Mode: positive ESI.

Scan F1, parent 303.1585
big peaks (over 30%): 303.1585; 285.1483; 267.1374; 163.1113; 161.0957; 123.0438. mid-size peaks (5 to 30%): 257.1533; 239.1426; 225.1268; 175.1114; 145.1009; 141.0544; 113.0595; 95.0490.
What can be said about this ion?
Ion formula C18H23O4+; adduct and structure open. (p = 1.00). tR 230 s.
Peaks: 303.1585: precursor; 285.1483: C18H21O3+; 267.1374: C18H19O2+; 257.1533: C17H21O2+; 239.1426: C17H19O+; 225.1268: C16H17O+; 175.1114: C12H15O+; 163.1113: C11H15O+; 161.0957: C11H13O+; 145.1009: C11H13+; 141.0544: C7H9O3+; 123.0438: C7H7O2+; 113.0595: C6H9O2+; 95.0490: C6H7O+

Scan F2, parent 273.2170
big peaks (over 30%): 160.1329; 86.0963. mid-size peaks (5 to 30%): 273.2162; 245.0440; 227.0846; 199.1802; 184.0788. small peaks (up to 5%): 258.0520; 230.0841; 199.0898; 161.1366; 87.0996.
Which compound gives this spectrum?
Ion C14H29N2O3+, likely [M+H]+ of C14H28N2O3; structure open. (p = 0.98). tR 229 s.
Peaks: 273.2162: precursor; 199.1802: C11H23N2O+; 160.1329: C8H18NO2+; 86.0963: C5H12N+

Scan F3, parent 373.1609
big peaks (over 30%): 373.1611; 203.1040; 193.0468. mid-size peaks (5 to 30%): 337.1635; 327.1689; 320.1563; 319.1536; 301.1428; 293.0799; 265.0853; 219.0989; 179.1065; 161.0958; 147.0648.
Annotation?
Ion C19H26NaO6+, likely [M+Na]+ of C19H26O6; structure open. (p = 0.92). tR 227 s.
Peaks: 373.1611: precursor; 337.1635: C18H25O6+; 319.1536: C18H23O5+; 301.1428: C18H21O4+; 219.0989: C11H16NaO3+; 203.1040: C11H16NaO2+; 193.0468: C8H10NaO4+; 179.1065: C11H15O2+; 161.0958: C11H13O+; 147.0648: C6H11O4+

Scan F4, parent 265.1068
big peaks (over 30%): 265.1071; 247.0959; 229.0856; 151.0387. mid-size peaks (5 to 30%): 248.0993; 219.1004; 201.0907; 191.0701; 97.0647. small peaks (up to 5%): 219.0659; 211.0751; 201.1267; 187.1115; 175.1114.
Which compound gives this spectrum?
Ion formula C14H17O5+; adduct and structure open. (p = 1.00). tR 229 s.
Peaks: 265.1071: precursor; 247.0959: C14H15O4+; 229.0856: C14H13O3+; 219.1004: C13H15O3+; 211.0751: C14H11O2+; 201.0907: C13H13O2+; 191.0701: C11H11O3+; 187.1115: C13H15O+; 175.1114: C12H15O+; 151.0387: C8H7O3+; 97.0647: C6H9O+

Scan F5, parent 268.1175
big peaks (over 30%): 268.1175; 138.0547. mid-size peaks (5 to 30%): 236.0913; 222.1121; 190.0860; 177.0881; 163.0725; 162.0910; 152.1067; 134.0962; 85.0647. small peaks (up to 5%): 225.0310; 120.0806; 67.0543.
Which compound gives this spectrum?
Tentative composition C13H18NO5+. (p = 0.81). tR 229 s.
Peaks: 268.1175: precursor; 236.0913: C12H14NO4+; 222.1121: C12H16NO3+; 190.0860: C11H12NO2+; 162.0910: C10H12NO+; 152.1067: C9H14NO+; 138.0547: C7H8NO2+; 134.0962: C9H12N+; 120.0806: C8H10N+; 85.0647: C5H9O+; 67.0543: C5H7+

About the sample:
Organism: Alternaria
MS platform: Q Exactive
Sample metadata: material: fungal culture extract; extract: ethyl acetate; time: 3 weeks; method: C18 reverse phase, positive ESI, Q Exactive
Dataset: Chemical and Genetic Fungal Diversity
Tags: LCMS, ALTERNARIA
